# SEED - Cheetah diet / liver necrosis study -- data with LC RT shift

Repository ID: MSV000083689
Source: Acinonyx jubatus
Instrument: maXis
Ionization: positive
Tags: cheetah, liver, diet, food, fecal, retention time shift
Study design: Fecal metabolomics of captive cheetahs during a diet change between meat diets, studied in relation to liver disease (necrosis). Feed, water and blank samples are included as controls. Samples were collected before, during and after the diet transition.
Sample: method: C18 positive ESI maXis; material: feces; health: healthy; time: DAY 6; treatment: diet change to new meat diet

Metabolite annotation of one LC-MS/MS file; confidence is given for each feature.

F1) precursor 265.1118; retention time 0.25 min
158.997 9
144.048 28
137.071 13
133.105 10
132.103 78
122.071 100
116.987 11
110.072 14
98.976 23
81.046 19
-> Assigned ions: 144.048 C6H10NOS+, 137.071 C7H9N2O+, 122.071 C6H8N3+, 110.072 C5H8N3+. The ion is C12H17N4OS+. Likely class: Diazines.

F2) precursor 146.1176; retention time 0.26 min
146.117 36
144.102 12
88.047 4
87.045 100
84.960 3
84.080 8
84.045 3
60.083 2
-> Assigned ions: 87.045 C4H7O2+, 84.080 C5H10N+. The ion is C7H16NO2+.

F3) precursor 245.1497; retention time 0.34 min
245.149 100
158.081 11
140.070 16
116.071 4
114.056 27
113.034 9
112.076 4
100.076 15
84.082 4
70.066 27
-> Assigned ions: 140.070 C7H10NO2+, 114.056 C5H8NO2+, 70.066 C4H8N+. Likely formula C11H21N2O4 ([M]+, ion C11H21N2O4+). Likely class: Carboxylic acids and derivatives.
Structure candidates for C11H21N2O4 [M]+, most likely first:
C[N+](C)(C)C(CO)C(=O)N1CCCC1C(=O)O (in silico) (0.18)
none of these (0.82)

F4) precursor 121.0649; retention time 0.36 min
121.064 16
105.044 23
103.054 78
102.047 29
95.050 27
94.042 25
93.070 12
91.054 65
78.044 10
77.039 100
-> Fragment formulas: 103.054 C8H7+, 95.050 C6H7O+, 91.054 C7H7+, 77.039 C6H5+. The ion is C8H9O+.

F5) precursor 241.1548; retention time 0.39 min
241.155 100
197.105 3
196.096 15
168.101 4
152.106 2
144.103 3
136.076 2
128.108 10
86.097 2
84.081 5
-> The ion is C12H21N2O3+.

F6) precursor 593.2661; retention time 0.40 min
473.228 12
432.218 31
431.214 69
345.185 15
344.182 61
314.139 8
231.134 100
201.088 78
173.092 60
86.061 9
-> Peaks explained: 431.214 C18H31N4O8+, 344.182 C15H26N3O6+, 231.134 C10H19N2O4+, 201.088 C8H13N2O4+. Likely formula C24H40N4O13 ([M+H]+, ion C24H41N4O13+). Likely class: Carboxylic acids and derivatives.
Structure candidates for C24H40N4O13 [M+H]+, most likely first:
CC(C)C(NC(=O)C1CC(O)CN1C(=O)C1CC(O)CN1C(=O)C(N)COC1OC(CO)C(O)C(O)C1O)C(=O)O (in silico) (0.14)
none of these (0.86)

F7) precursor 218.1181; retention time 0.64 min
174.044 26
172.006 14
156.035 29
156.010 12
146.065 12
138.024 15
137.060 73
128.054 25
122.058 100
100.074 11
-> No confident match or formula.

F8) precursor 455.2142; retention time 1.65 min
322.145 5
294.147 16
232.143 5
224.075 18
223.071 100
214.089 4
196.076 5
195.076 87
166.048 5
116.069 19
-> Unknown.

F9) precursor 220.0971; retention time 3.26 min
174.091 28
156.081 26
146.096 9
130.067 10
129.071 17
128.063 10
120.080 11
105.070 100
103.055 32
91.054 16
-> The ion is C12H14NO3+. Likely class: Carboxylic acids and derivatives. May be an in-source fragment.

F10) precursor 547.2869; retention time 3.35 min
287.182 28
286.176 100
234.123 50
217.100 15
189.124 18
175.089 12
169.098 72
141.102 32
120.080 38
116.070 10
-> Likely formula C26H38N6O7 ([M+H]+, ion C26H39N6O7+). Likely class: Polypeptides.
Structure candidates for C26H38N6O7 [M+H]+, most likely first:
CC(NC(=O)C1CCCN1C(=O)C(Cc1ccccc1)NC(=O)C(N)CC(N)=O)C(=O)NC(C(=O)O)C(C)C (in silico) (0.23)
none of these (0.77)

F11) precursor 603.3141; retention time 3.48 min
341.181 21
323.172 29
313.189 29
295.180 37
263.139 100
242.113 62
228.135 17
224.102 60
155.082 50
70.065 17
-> Peaks explained: 323.172 C15H23N4O4+, 263.139 C14H19N2O3+, 155.082 C7H11N2O2+. Likely formula C29H42N6O8 ([M+H]+, ion C29H43N6O8+). Likely class: Polypeptides.
Structure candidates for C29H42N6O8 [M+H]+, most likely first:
CC(C)C(NC(=O)C(CO)NC(=O)C1CCCN1C(=O)CN)C(=O)N1CCCC1C(=O)NC(Cc1ccccc1)C(=O)O (in silico) (0.18)
none of these (0.82)

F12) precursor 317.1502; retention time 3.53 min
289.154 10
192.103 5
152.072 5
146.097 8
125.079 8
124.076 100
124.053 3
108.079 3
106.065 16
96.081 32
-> Fragments: 289.154 C16H21N2O3+, 124.076 C7H10NO+, 106.065 C7H8N+, 96.081 C6H10N+. Likely formula C17H20N2O4 ([M+H]+, ion C17H21N2O4+). Likely class: Carboxylic acids and derivatives.

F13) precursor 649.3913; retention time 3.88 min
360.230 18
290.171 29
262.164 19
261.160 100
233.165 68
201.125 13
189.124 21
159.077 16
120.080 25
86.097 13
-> Main product ions: 290.171 C12H24N3O5+, 261.160 C15H21N2O2+, 233.165 C14H21N2O+. Likely formula C32H52N6O8 ([M+H]+, ion C32H53N6O8+). Likely class: Polypeptides.

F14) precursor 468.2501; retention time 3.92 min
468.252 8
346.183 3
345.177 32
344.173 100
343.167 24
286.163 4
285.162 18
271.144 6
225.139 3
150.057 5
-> The ion is C26H34N3O5+. May be an in-source fragment.

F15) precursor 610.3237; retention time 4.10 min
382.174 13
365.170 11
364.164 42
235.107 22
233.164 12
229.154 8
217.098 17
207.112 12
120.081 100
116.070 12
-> Fragment formulas: 233.164 C14H21N2O+, 217.098 C12H13N2O2+, 120.081 C8H10N+. Likely formula C32H43N5O7 ([M+H]+, ion C32H44N5O7+). Likely class: Polypeptides.
Structure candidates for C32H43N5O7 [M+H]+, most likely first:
CC(C)CC(NC(=O)C(Cc1ccccc1)NC(=O)C(CO)NC(=O)C(N)Cc1ccccc1)C(=O)N1CCCC1C(=O)O (in silico) (0.14)
CCC(C)C(NC(=O)C(Cc1ccccc1)NC(=O)C(CO)NC(=O)C(N)Cc1ccccc1)C(=O)N1CCCC1C(=O)O (in silico) (0.10)
none of these (0.76)

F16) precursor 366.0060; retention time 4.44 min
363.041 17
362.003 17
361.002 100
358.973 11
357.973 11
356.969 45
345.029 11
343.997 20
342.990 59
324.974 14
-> Unassigned.

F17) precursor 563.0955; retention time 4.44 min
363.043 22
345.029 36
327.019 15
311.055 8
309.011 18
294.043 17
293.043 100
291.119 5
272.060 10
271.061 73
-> The ion is C30H20NaO10+. Likely class: Isoflavonoids.

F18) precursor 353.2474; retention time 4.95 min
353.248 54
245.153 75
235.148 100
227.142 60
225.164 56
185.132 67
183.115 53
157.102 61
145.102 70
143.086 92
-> Peaks explained: 245.153 C16H21O2+, 235.148 C18H19+, 143.086 C11H11+. The ion is C24H33O2+. Likely class: Steroids and steroid derivatives.

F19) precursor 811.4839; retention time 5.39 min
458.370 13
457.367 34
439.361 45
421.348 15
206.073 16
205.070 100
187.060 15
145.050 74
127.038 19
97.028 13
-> Peaks explained: 457.367 C30H49O3+, 205.070 C8H13O6+, 145.050 C6H9O4+. Likely formula C43H70O14 ([M+H]+, ion C43H71O14+). Likely class: Prenol lipids.

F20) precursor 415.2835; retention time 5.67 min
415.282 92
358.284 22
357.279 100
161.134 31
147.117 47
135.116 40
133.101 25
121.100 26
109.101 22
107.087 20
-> Main product ions: 357.279 C24H37O2+, 161.134 C12H17+, 147.117 C11H15+, 133.101 C10H13+. ChenoDeoxyCholic acid, CC(CCC(=O)O)C1CCC2C3C(O)CC4CC(O)CCC4(C)C3CCC12C or a close isomer (C24H40O4, [M+Na]+). Likely class: Steroids and steroid derivatives.
Structure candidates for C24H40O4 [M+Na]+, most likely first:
Deoxycholic acid, CC(CCC(=O)O)C1CCC2C3CCC4CC(O)CCC4(C)C3CC(O)C12C (0.30)
ChenoDeoxyCholic acid, CC(CCC(=O)O)C1CCC2C3C(O)CC4CC(O)CCC4(C)C3CCC12C (0.06)
CC(CCC(=O)O)C1CCC2C3CCC4CC(O)CCC4(C)C3C(O)CC12C (0.05)
Hyodeoxycholic acid, CC(CCC(=O)O)C1CCC2C3CC(O)C4CC(O)CCC4(C)C3CCC12C (0.03)
none of these (0.56)

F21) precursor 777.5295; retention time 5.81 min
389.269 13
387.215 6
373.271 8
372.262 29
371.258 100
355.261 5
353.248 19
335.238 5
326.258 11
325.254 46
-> Peaks explained: 371.258 C24H35O3+, 325.254 C23H33O+. The ion is C48H73O8+. Likely class: Steroids and steroid derivatives.

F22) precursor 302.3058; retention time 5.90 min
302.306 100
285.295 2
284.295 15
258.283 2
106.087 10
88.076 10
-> The ion is C18H40NO2+.

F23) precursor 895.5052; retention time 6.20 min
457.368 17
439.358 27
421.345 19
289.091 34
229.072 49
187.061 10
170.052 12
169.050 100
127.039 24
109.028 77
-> Main product ions: 439.358 C30H47O2+, 289.091 C12H17O8+, 229.072 C10H13O6+, 169.050 C8H9O4+, 127.039 C6H7O3+, 109.028 C6H5O2+. The ion is C47H75O16+. Likely class: Prenol lipids.

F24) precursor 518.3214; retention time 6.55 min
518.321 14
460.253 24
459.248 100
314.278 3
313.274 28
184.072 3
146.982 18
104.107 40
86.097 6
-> Main product ions: 459.248 C21H41NaO7P+, 313.274 C19H37O3+, 146.982 C2H5NaO4P+, 104.107 C5H14NO+. Tentative: LPC 16:0 (C24H50NO7P, [M+Na]+). (lysophosphatidylcholine)

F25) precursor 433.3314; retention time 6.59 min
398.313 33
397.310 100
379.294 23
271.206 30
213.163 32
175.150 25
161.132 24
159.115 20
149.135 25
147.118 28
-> Fragment formulas: 397.310 C27H41O2+, 271.206 C19H27O+, 213.163 C16H21+. The ion is C27H45O4+. Likely class: Steroids and steroid derivatives.
Structure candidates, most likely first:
3beta,4beta-dihydroxycholest-5-en-26-oate, CC(CCCC(C)C1CCC2C3CC=C4C(O)C(O)CCC4(C)C3CCC12C)C(=O)O as [M+H]+ (0.09)
3beta,7alpha-Dihydroxy-5-cholestenoate, CC(CCCC(C)C1CCC2C3C(O)C=C4CC(O)CCC4(C)C3CCC12C)C(=O)O as [M+H]+ (0.08)
CC(CCCC(C)C1CC(O)C2C3C(O)CC4CC(O)CCC4(C)C3CCC12C)C(=O)O as [M+H-H2O]+ (0.04)
none of these (0.79)

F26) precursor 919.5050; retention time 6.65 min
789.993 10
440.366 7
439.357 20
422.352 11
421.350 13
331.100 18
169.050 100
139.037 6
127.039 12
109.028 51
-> The ion is C49H75O16+.

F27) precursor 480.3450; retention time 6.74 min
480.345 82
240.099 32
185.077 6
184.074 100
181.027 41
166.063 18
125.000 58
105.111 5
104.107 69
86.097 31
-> Fragments: 184.074 C5H15NO4P+, 104.107 C5H14NO+. The ion is C24H51NO6P+. Likely class: Glycerophospholipids.

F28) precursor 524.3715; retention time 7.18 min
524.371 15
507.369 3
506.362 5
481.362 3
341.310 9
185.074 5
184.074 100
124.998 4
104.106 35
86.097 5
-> Assigned ions: 506.362 C26H53NO6P+, 184.074 C5H15NO4P+, 104.106 C5H14NO+, 86.097 C5H12N+. [M+H]+ of LPC 18:0, C26H54NO7P (rule-based lipid annotation). Branching and the place of the chain on the backbone are not determined.

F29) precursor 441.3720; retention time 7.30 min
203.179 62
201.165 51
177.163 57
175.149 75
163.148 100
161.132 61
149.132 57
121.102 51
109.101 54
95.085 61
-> Main product ions: 203.179 C15H23+, 177.163 C13H21+, 175.149 C13H19+, 163.148 C12H19+, 161.132 C12H17+, 95.085 C7H11+. The ion is C30H49O2+. Likely class: Prenol lipids.

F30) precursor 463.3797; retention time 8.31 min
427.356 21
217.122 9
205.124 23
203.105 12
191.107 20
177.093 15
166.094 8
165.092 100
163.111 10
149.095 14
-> Fragments: 191.107 C12H15O2+, 165.092 C10H13O2+, 163.111 C11H15O+. Likely formula C29H50O4 ([M+H]+, ion C29H51O4+). Likely class: Prenol lipids.
Structure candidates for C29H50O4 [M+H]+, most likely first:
Cc1c(C)c2c(c(C)c1O)CCC(C)(CCCC(C)CCCC(C)(O)CCCC(C)(C)O)O2 (0.22)
Cc1c(C)c2c(c(C)c1O)CCC(C)(CCCC(C)CC(O)CC(C)CCCC(C)(C)O)O2 (0.05)
CC1=C(C)C(=O)C(CCC(C)(O)CCCC(C)CCCC(C)CCCC(C)CO)=C(C)C1=O (0.04)
none of these (0.69)

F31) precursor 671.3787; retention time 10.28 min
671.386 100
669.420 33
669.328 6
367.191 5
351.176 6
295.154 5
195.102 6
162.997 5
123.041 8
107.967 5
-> Not annotated.

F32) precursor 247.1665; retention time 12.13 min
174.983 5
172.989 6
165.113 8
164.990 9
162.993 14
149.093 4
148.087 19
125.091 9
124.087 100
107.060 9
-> The ion is C12H19N6+. This ion alone may not settle the call.
